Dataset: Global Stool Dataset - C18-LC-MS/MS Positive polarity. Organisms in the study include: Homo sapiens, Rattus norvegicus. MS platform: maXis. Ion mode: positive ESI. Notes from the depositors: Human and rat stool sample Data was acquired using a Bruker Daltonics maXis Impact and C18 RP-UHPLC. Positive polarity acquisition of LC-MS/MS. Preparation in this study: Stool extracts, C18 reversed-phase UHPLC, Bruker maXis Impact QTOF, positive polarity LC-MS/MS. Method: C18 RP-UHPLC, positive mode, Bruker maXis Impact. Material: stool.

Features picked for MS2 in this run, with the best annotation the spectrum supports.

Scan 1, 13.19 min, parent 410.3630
95.085=141 = C7H11+
100.116=84
105.070=105 = C8H9+
139.013=110
146.118=999 = C7H16NO2+
147.120=180
157.103=82
165.136=88
331.309=88
362.305=105 = C23H40NO2+ (loss of C2H8O)
Call: Composition C25H48NO3+; not identified further.

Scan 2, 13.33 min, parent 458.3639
103.055=51 = C8H7+
120.081=999 = C8H10N+
121.084=145
135.079=44
149.061=32
177.091=37
194.118=539 = C11H16NO2+
195.123=81
247.246=25
401.263=56
Call: C29H48NO3+; most likely C29H47NO3 as [M+H]+. No structure assigned. Class: Carboxylic acids and derivatives.

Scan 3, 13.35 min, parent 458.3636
103.054=44 = C8H7+
103.073=35
107.089=35
120.081=999 = C8H10N+
121.085=185
135.081=41 = C9H11O+
194.118=505 = C11H16NO2+
195.122=70
384.326=35 = C26H42NO+ (loss of C3H6O2)
401.266=46
Call: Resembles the [M+H]+ spectrum of FA 19:1 amide of phenylalanine (m/z 444.3472); the precursor differs by +CH2. So [M+H]+ of C29H47NO3. The link is tentative.

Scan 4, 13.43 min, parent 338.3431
97.101=407 = C7H13+
107.086=759 = C8H11+
109.101=431 = C8H13+
121.101=391 = C9H13+
128.106=495 = C7H14NO+
135.117=999 = C10H15+
149.133=557 = C11H17+
303.305=410 = C22H39+ (loss of H2O + NH3)
321.314=511 = C22H41O+ (loss of NH3)
338.343=892 = precursor
Call: Tentative: FA 22:1 amide (C22H43NO, [M+H]+). The chain is known only by its carbons and double bonds.
